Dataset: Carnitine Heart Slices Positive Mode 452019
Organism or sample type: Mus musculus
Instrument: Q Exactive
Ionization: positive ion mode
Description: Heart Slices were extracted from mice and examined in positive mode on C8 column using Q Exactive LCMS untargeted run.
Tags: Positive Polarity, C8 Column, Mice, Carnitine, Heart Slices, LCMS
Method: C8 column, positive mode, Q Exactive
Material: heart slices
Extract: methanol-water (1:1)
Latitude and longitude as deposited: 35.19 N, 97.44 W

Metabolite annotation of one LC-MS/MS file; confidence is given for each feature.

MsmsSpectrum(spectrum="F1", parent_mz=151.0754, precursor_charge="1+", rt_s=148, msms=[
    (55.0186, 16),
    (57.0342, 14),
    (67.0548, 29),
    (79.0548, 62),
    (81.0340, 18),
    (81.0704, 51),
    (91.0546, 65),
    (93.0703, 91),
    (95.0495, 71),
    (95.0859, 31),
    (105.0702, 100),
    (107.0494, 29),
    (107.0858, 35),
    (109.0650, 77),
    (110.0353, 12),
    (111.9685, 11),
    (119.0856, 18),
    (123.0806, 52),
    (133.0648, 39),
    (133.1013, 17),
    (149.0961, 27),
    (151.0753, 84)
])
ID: Composition C9H11O2+; not identified further.
Annotated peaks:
  151.0753: precursor
  133.0648: C9H9O+ loss of H2O
  123.0806: C8H11O+ loss of CO
  109.0650: C7H9O+ loss of C2H2O
  107.0858: C8H11+ loss of CO2
  107.0494: C7H7O+ loss of C2H4O
  105.0702: C8H9+ loss of CH2O2
  95.0859: C7H11+ loss of C2O2
  95.0495: C6H7O+ loss of C3H4O
  93.0703: C7H9+ loss of C2H2O2
  91.0546: C7H7+ loss of C2H4O2
  81.0704: C6H9+ loss of C3H2O2
  81.0340: C5H5O+ loss of C4H6O
  79.0548: C6H7+ loss of C3H4O2
  67.0548: C5H7+ loss of C4H4O2
  57.0342: C3H5O+ loss of C6H6O
  55.0186: C3H3O+ loss of C6H8O

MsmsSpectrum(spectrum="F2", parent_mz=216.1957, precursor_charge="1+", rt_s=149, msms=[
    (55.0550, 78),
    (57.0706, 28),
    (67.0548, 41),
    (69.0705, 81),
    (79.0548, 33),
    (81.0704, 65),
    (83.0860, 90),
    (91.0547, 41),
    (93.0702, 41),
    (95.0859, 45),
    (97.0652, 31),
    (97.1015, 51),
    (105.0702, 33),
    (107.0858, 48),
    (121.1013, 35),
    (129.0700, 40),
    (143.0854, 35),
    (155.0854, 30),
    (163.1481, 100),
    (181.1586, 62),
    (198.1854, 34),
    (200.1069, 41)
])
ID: Composition C12H26NO2+; not identified further.
Annotated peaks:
  198.1854: C12H24NO+ loss of H2O
  181.1586: C12H21O+ loss of H2O + NH3
  163.1481: C12H19+ loss of 2 H2O + NH3
  121.1013: C9H13+ loss of C3H13NO2
  107.0858: C8H11+
  105.0702: C8H9+
  97.1015: C7H13+
  97.0652: C6H9O+
  95.0859: C7H11+
  93.0702: C7H9+
  91.0547: C7H7+
  83.0860: C6H11+
  81.0704: C6H9+
  79.0548: C6H7+
  69.0705: C5H9+
  67.0548: C5H7+
  57.0706: C4H9+
  55.0550: C4H7+

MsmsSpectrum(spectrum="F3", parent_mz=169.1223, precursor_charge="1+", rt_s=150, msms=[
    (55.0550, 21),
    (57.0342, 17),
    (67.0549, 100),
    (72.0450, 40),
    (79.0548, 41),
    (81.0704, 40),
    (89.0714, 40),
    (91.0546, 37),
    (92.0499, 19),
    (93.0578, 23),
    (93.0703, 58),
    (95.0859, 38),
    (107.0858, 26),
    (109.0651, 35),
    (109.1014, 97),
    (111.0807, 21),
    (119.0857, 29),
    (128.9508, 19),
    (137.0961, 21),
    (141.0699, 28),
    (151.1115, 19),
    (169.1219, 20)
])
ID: Composition C10H17O2+; not identified further.
Annotated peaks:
  169.1219: precursor
  151.1115: C10H15O+ loss of H2O
  137.0961: C9H13O+ loss of CH4O
  119.0857: C9H11+ loss of CH6O2
  111.0807: C7H11O+ loss of C3H6O
  109.1014: C8H13+ loss of C2H4O2
  109.0651: C7H9O+ loss of C3H8O
  107.0858: C8H11+ loss of C2H6O2
  95.0859: C7H11+ loss of C3H6O2
  93.0703: C7H9+ loss of C3H8O2
  91.0546: C7H7+ loss of C3H10O2
  81.0704: C6H9+ loss of C4H8O2
  79.0548: C6H7+ loss of C4H10O2
  67.0549: C5H7+
  57.0342: C3H5O+
  55.0550: C4H7+

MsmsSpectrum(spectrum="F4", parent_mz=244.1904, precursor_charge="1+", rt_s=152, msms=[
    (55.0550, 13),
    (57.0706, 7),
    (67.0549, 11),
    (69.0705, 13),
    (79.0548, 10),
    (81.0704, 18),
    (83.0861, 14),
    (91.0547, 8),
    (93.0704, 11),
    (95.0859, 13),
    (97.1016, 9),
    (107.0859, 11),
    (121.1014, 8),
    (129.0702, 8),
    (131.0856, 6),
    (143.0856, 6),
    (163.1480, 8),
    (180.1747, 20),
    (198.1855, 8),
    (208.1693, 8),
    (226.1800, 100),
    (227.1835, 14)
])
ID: Likely formula C13H25NO3 ([M+H]+, ion C13H26NO3+). Class: Fatty Acyls.
Structure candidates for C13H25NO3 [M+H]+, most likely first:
  13-amino-13-oxotridecanoic acid, NC(=O)CCCCCCCCCCCC(=O)O (in silico) (0.21)
  none of these (0.79)
Annotated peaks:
  226.1800: C13H24NO2+ loss of H2O
  208.1693: C13H22NO+ loss of 2 H2O
  198.1855: C12H24NO+ loss of CH2O2
  180.1747: C12H22N+ loss of CH2O2 + H2O
  163.1480: C12H19+ loss of CH7NO3
  131.0856: C10H11+
  129.0702: C10H9+
  121.1014: C9H13+
  107.0859: C8H11+
  97.1016: C7H13+
  95.0859: C7H11+
  93.0704: C7H9+
  91.0547: C7H7+
  83.0861: C6H11+
  81.0704: C6H9+
  79.0548: C6H7+
  69.0705: C5H9+
  67.0549: C5H7+
  57.0706: C4H9+
  55.0550: C4H7+

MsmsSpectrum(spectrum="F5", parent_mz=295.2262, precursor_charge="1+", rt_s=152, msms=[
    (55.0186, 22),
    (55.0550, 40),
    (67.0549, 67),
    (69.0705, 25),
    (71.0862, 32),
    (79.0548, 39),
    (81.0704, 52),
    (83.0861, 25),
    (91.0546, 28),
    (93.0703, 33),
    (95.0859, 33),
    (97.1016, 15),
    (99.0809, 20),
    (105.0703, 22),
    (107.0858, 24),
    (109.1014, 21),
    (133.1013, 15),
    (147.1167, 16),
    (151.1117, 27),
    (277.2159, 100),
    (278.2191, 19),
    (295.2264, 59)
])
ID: Composition C18H31O3+; not identified further.
Annotated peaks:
  295.2264: precursor
  277.2159: C18H29O2+ loss of H2O
  151.1117: C10H15O+
  147.1167: C11H15+
  133.1013: C10H13+
  109.1014: C8H13+
  107.0858: C8H11+
  105.0703: C8H9+
  99.0809: C6H11O+
  97.1016: C7H13+
  95.0859: C7H11+
  93.0703: C7H9+
  91.0546: C7H7+
  83.0861: C6H11+
  81.0704: C6H9+
  79.0548: C6H7+
  71.0862: C5H11+
  69.0705: C5H9+
  67.0549: C5H7+
  55.0550: C4H7+
  55.0186: C3H3O+

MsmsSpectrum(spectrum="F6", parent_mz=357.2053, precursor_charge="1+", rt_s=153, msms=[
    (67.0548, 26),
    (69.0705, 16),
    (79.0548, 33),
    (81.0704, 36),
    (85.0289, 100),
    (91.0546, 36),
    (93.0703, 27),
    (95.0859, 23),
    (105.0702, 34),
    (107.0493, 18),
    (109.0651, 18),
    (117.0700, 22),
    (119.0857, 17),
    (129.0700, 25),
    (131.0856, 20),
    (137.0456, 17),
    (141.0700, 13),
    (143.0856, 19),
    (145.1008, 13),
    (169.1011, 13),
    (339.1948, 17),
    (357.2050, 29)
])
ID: Composition C22H29O4+; not identified further.
Annotated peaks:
  357.2050: precursor
  169.1011: C13H13+
  145.1008: C11H13+
  143.0856: C11H11+
  141.0700: C11H9+
  131.0856: C10H11+
  129.0700: C10H9+
  119.0857: C9H11+
  117.0700: C9H9+
  109.0651: C7H9O+
  107.0493: C7H7O+
  105.0702: C8H9+
  95.0859: C7H11+
  93.0703: C7H9+
  91.0546: C7H7+
  85.0289: C4H5O2+
  81.0704: C6H9+
  79.0548: C6H7+
  69.0705: C5H9+
  67.0548: C5H7+

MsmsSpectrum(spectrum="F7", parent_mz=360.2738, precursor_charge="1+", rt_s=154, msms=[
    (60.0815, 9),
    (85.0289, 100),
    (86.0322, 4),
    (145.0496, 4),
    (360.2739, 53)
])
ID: Level 3: CAR 12:0;O | C19H37NO5 | [M+H]+.
Annotated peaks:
  360.2739: precursor
  145.0496: C6H9O4+
  85.0289: C4H5O2+
  60.0815: C3H10N+

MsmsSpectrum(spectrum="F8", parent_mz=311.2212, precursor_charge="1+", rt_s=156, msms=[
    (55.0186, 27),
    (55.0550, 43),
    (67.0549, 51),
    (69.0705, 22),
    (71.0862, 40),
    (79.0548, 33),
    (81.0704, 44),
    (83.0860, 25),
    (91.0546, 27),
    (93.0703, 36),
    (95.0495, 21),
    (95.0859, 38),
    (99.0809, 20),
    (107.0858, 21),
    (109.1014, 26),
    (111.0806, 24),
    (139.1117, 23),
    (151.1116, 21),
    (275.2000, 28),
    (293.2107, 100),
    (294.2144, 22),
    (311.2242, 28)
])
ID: Composition C18H31O4+; not identified further.
Annotated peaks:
  311.2242: precursor
  293.2107: C18H29O3+ loss of H2O
  275.2000: C18H27O2+ loss of 2 H2O
  151.1116: C10H15O+
  139.1117: C9H15O+
  111.0806: C7H11O+
  109.1014: C8H13+
  107.0858: C8H11+
  99.0809: C6H11O+
  95.0859: C7H11+
  95.0495: C6H7O+
  93.0703: C7H9+
  91.0546: C7H7+
  83.0860: C6H11+
  81.0704: C6H9+
  79.0548: C6H7+
  71.0862: C5H11+
  69.0705: C5H9+
  67.0549: C5H7+
  55.0550: C4H7+
  55.0186: C3H3O+

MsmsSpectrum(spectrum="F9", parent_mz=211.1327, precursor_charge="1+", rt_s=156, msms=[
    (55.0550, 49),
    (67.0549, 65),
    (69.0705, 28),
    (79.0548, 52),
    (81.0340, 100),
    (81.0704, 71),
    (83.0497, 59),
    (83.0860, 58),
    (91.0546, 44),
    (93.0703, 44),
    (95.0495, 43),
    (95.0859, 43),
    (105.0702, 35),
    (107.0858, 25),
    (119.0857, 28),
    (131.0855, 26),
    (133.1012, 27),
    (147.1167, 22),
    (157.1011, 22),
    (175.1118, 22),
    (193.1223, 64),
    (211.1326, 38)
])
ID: Composition C12H19O3+; not identified further.
Annotated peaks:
  211.1326: precursor
  193.1223: C12H17O2+ loss of H2O
  175.1118: C12H15O+ loss of 2 H2O
  157.1011: C12H13+ loss of 3 H2O
  147.1167: C11H15+ loss of CH2O2 + H2O
  133.1012: C10H13+ loss of C2H6O3
  131.0855: C10H11+ loss of C2H8O3
  119.0857: C9H11+ loss of C3H8O3
  107.0858: C8H11+
  105.0702: C8H9+
  95.0859: C7H11+
  95.0495: C6H7O+
  93.0703: C7H9+
  91.0546: C7H7+
  83.0860: C6H11+
  83.0497: C5H7O+
  81.0704: C6H9+
  81.0340: C5H5O+
  79.0548: C6H7+
  69.0705: C5H9+
  67.0549: C5H7+
  55.0550: C4H7+

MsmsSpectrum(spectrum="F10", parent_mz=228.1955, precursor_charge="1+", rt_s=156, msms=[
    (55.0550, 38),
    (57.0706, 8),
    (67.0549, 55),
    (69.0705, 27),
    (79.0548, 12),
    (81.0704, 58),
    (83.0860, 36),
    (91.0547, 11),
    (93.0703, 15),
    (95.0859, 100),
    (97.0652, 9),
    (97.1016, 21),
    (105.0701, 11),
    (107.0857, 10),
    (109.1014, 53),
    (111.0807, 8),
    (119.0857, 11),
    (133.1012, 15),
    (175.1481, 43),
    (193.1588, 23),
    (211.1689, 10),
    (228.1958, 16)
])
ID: Composition C13H26NO2+; not identified further.
Annotated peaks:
  228.1958: precursor
  211.1689: C13H23O2+ loss of NH3
  193.1588: C13H21O+ loss of H2O + NH3
  175.1481: C13H19+ loss of 2 H2O + NH3
  133.1012: C10H13+ loss of C3H13NO2
  119.0857: C9H11+
  111.0807: C7H11O+
  109.1014: C8H13+
  107.0857: C8H11+
  105.0701: C8H9+
  97.1016: C7H13+
  97.0652: C6H9O+
  95.0859: C7H11+
  93.0703: C7H9+
  91.0547: C7H7+
  83.0860: C6H11+
  81.0704: C6H9+
  79.0548: C6H7+
  69.0705: C5H9+
  67.0549: C5H7+
  57.0706: C4H9+
  55.0550: C4H7+

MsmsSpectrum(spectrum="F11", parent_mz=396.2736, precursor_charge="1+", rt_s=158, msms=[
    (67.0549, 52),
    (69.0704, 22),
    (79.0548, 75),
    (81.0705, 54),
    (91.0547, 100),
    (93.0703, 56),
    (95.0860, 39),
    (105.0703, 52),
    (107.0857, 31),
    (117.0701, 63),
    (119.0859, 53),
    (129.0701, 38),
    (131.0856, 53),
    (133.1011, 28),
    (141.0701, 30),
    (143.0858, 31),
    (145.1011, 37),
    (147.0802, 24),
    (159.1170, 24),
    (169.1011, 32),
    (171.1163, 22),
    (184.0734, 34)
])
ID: Formula only (level 4): ion C22H38NO5+; adduct uncertain.
Annotated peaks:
  184.0734: C9H12O4+•
  169.1011: C13H13+
  159.1170: C12H15+
  147.0802: C10H11O+
  145.1011: C11H13+
  143.0858: C11H11+
  141.0701: C11H9+
  133.1011: C10H13+
  131.0856: C10H11+
  129.0701: C10H9+
  119.0859: C9H11+
  117.0701: C9H9+
  107.0857: C8H11+
  105.0703: C8H9+
  95.0860: C7H11+
  93.0703: C7H9+
  91.0547: C7H7+
  81.0705: C6H9+
  79.0548: C6H7+
  69.0704: C5H9+
  67.0549: C5H7+

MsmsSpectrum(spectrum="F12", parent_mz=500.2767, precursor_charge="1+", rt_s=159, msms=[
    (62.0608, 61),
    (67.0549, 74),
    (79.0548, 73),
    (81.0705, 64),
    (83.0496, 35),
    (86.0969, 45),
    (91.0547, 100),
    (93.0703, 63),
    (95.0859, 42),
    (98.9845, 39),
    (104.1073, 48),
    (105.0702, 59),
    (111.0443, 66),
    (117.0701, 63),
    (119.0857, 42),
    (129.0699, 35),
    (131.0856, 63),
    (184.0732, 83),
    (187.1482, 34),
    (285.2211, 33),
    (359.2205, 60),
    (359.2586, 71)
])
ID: Composition C25H43NO7P+; not identified further. Class: Glycerophospholipids.
Annotated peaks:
  359.2586: C23H35O3+
  359.2205: C15H36O7P+
  285.2211: C20H29O+
  187.1482: C14H19+
  184.0732: C5H15NO4P+
  131.0856: C10H11+
  129.0699: C10H9+
  119.0857: C9H11+
  117.0701: C9H9+
  111.0443: C6H7O2+
  105.0702: C8H9+
  104.1073: C5H14NO+
  98.9845: H4O4P+
  95.0859: C7H11+
  93.0703: C7H9+
  91.0547: C7H7+
  86.0969: C5H12N+
  83.0496: C5H7O+
  81.0705: C6H9+
  79.0548: C6H7+
  67.0549: C5H7+
  62.0608: C2H8NO+

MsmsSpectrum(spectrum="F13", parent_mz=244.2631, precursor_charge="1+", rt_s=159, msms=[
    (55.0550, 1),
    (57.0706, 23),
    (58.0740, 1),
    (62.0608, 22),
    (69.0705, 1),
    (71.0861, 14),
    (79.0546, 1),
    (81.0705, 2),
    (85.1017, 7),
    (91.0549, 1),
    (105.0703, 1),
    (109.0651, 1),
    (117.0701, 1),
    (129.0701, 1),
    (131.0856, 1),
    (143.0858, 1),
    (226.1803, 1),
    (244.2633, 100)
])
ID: Likely formula C15H33NO ([M+H]+, ion C15H34NO+).
Structure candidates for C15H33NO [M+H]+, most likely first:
  2-(tridecan-2-ylamino)ethanol, CCCCCCCCCCCC(C)NCCO (0.15)
  none of these (0.85)
Annotated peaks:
  244.2633: precursor
  85.1017: C6H13+
  81.0705: C6H9+
  71.0861: C5H11+
  69.0705: C5H9+
  62.0608: C2H8NO+
  57.0706: C4H9+
  55.0550: C4H7+

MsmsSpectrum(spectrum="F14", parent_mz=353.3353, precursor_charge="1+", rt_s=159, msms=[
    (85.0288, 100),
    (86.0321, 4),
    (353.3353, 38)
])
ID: Unknown.

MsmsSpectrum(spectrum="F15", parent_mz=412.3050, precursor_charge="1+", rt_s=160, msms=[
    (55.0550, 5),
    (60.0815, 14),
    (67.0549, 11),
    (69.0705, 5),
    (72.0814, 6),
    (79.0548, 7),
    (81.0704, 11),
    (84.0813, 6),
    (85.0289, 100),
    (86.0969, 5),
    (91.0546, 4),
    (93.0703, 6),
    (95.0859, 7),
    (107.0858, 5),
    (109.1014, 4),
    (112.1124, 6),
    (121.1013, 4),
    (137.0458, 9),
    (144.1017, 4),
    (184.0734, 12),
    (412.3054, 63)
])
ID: Level 3: CAR 16:2;O | C23H41NO5 | [M+H]+.
Annotated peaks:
  412.3054: precursor
  184.0734: C9H12O4+•
  144.1017: C7H14NO2+
  137.0458: C4H9O5+
  121.1013: C9H13+
  112.1124: C7H14N+
  109.1014: C8H13+
  107.0858: C8H11+
  95.0859: C7H11+
  93.0703: C7H9+
  91.0546: C7H7+
  86.0969: C5H12N+
  85.0289: C4H5O2+
  84.0813: C5H10N+
  81.0704: C6H9+
  79.0548: C6H7+
  72.0814: C4H10N+
  69.0705: C5H9+
  67.0549: C5H7+
  60.0815: C3H10N+
  55.0550: C4H7+

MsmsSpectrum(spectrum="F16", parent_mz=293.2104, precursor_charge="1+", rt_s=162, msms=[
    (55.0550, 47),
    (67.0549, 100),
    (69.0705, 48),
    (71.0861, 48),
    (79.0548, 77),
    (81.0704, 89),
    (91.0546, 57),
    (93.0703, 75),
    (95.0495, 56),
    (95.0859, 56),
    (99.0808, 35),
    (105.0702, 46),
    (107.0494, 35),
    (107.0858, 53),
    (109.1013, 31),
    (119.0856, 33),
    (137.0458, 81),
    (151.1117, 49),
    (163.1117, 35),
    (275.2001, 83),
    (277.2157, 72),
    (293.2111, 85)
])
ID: Composition C18H29O3+; not identified further. Class: Fatty Acyls.
Annotated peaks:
  293.2111: precursor
  275.2001: C18H27O2+ loss of H2O
  163.1117: C11H15O+
  151.1117: C10H15O+
  119.0856: C9H11+
  109.1013: C8H13+
  107.0858: C8H11+
  107.0494: C7H7O+
  105.0702: C8H9+
  99.0808: C6H11O+
  95.0859: C7H11+
  95.0495: C6H7O+
  93.0703: C7H9+
  91.0546: C7H7+
  81.0704: C6H9+
  79.0548: C6H7+
  71.0861: C5H11+
  69.0705: C5H9+
  67.0549: C5H7+
  55.0550: C4H7+

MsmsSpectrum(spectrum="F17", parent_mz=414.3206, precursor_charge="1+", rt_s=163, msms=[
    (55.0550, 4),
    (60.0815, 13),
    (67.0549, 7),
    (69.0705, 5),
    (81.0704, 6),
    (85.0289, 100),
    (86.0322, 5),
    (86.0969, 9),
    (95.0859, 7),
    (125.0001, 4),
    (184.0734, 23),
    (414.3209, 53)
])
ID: [M+H]+ of CAR 16:1;O, C23H43NO5 (rule-based lipid annotation).
Annotated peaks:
  414.3209: precursor
  184.0734: C9H12O4+•
  95.0859: C7H11+
  86.0969: C5H12N+
  85.0289: C4H5O2+
  81.0704: C6H9+
  69.0705: C5H9+
  67.0549: C5H7+
  60.0815: C3H10N+
  55.0550: C4H7+

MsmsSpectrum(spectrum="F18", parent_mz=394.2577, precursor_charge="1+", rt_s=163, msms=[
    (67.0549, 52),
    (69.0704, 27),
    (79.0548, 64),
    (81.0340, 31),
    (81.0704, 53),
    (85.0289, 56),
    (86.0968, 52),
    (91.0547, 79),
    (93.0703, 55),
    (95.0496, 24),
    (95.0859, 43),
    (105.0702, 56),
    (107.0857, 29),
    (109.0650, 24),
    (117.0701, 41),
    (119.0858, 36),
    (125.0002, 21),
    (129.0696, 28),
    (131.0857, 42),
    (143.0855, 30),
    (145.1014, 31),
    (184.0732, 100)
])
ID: acylcarnitine; CAR 15:4;O; C22H35NO5; [M+H]+.
Annotated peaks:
  184.0732: C9H12O4+•
  145.1014: C11H13+
  143.0855: C11H11+
  131.0857: C10H11+
  129.0696: C10H9+
  119.0858: C9H11+
  117.0701: C9H9+
  109.0650: C7H9O+
  107.0857: C8H11+
  105.0702: C8H9+
  95.0859: C7H11+
  95.0496: C6H7O+
  93.0703: C7H9+
  91.0547: C7H7+
  86.0968: C5H12N+
  85.0289: C4H5O2+
  81.0704: C6H9+
  81.0340: C5H5O+
  79.0548: C6H7+
  69.0704: C5H9+
  67.0549: C5H7+

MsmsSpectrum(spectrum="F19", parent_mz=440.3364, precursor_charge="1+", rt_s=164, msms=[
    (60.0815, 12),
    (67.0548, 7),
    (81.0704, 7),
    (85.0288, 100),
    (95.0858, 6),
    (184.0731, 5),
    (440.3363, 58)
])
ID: Fragments are those of a acylcarnitine. Mass fits CAR 18:2;O, C25H45NO5, as [M+H]+.
Annotated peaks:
  440.3363: precursor
  95.0858: C7H11+
  85.0288: C4H5O2+
  81.0704: C6H9+
  67.0548: C5H7+
  60.0815: C3H10N+

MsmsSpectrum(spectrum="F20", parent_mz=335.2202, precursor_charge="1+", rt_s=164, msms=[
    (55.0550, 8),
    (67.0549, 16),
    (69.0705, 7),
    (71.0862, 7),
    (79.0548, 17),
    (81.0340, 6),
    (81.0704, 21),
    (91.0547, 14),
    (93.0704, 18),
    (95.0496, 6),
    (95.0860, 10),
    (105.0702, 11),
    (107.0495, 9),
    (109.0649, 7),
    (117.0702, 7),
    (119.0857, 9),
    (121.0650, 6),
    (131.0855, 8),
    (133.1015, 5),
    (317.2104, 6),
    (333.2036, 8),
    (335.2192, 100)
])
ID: Tentative: 7-hydroxy-1,4a-dimethyl-9-oxo-7-propan-2-yl-2,3,4,4b,5,6,10,10a-octahydrophenanthrene-1-carboxylic acid (C20H30O4, [M+H]+), CC(C)C1(O)C=C2C(=O)CC3C(C)(C(=O)O)CCCC3(C)C2CC1, or a close isomer. The isomer 14-deoxyandrographolide (C=C1CCC2C(C)(CO)C(O)CCC2(C)C1CCC1=CCOC1=O) fits about as well. Belongs to Lipids and lipid-like molecules > Prenol lipids.
Annotated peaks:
  335.2192: precursor
  133.1015: C10H13+
  131.0855: C10H11+
  121.0650: C8H9O+
  119.0857: C9H11+
  117.0702: C9H9+
  109.0649: C7H9O+
  107.0495: C7H7O+
  105.0702: C8H9+
  95.0860: C7H11+
  95.0496: C6H7O+
  93.0704: C7H9+
  91.0547: C7H7+
  81.0704: C6H9+
  79.0548: C6H7+
  69.0705: C5H9+
  67.0549: C5H7+
  55.0550: C4H7+

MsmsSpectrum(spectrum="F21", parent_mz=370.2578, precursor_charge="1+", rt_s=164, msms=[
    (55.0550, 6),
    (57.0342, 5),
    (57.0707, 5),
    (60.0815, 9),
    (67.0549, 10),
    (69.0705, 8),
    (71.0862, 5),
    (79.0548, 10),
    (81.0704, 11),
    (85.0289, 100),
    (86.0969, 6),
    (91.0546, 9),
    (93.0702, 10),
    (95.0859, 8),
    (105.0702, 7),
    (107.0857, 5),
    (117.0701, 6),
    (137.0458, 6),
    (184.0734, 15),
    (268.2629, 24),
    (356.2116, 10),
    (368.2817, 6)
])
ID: [M+H]+ of CAR 13:2;O, C20H35NO5 (rule-based lipid annotation).
Annotated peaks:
  184.0734: C9H12O4+•
  137.0458: C4H9O5+
  117.0701: C9H9+
  107.0857: C8H11+
  105.0702: C8H9+
  95.0859: C7H11+
  93.0702: C7H9+
  91.0546: C7H7+
  86.0969: C5H12N+
  85.0289: C4H5O2+
  81.0704: C6H9+
  79.0548: C6H7+
  71.0862: C5H11+
  69.0705: C5H9+
  67.0549: C5H7+
  60.0815: C3H10N+
  57.0707: C4H9+
  57.0342: C3H5O+
  55.0550: C4H7+

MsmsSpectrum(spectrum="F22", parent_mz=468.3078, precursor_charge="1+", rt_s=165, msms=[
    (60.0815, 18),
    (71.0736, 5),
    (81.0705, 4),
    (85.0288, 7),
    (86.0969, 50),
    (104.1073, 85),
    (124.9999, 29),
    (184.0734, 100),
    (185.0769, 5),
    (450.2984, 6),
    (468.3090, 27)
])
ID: lysophosphatidylcholine; LPC 14:0; C22H46NO7P; [M+H]+. Branching and the place of the chain on the backbone are not determined.
Annotated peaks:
  468.3090: precursor
  450.2984: C22H45NO6P+ loss of H2O
  184.0734: C5H15NO4P+
  124.9999: C2H6O4P+
  104.1073: C5H14NO+
  86.0969: C5H12N+
  85.0288: C4H5O2+
  81.0705: C6H9+
  60.0815: C3H10N+

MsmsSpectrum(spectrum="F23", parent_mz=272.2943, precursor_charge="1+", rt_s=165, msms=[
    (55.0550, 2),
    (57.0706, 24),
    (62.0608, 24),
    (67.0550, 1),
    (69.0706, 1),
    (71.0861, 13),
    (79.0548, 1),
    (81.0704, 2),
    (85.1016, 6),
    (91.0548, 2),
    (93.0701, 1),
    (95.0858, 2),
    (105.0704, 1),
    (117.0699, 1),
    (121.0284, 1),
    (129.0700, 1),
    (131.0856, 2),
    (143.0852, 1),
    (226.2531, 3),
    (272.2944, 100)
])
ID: Likely formula C17H37NO ([M+H]+, ion C17H38NO+).
Annotated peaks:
  272.2944: precursor
  226.2531: C15H32N+ loss of C2H6O
  95.0858: C7H11+
  85.1016: C6H13+
  81.0704: C6H9+
  71.0861: C5H11+
  69.0706: C5H9+
  67.0550: C5H7+
  62.0608: C2H8NO+
  57.0706: C4H9+
  55.0550: C4H7+

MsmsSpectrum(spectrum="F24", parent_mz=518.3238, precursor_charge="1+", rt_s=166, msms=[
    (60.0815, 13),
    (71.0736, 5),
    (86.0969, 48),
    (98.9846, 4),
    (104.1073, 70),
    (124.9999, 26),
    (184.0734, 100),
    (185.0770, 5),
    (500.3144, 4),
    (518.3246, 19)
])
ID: Lipid: LPC 18:3 (C26H48NO7P, [M+H]+). The chain is known only by its carbons and double bonds.
Annotated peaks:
  518.3246: precursor
  500.3144: C26H47NO6P+ loss of H2O
  184.0734: C5H15NO4P+
  124.9999: C2H6O4P+
  104.1073: C5H14NO+
  98.9846: H4O4P+
  86.0969: C5H12N+
  60.0815: C3H10N+

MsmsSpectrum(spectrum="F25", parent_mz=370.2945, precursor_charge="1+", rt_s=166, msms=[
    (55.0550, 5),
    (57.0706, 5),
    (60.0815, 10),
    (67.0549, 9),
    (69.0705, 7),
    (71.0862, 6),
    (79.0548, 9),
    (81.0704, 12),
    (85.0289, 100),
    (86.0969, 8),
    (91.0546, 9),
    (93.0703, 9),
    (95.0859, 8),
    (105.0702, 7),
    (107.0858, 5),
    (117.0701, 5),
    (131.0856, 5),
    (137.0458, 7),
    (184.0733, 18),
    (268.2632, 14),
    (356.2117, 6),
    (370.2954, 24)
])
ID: Fragments are those of a acylcarnitine. Mass fits CAR 14:1, C21H39NO4, as [M+H]+.
Annotated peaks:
  370.2954: precursor
  268.2632: C17H34NO+
  184.0733: C9H12O4+•
  131.0856: C10H11+
  117.0701: C9H9+
  107.0858: C8H11+
  105.0702: C8H9+
  95.0859: C7H11+
  93.0703: C7H9+
  91.0546: C7H7+
  86.0969: C5H12N+
  85.0289: C4H5O2+
  81.0704: C6H9+
  79.0548: C6H7+
  71.0862: C5H11+
  69.0705: C5H9+
  67.0549: C5H7+
  60.0815: C3H10N+
  57.0706: C4H9+
  55.0550: C4H7+
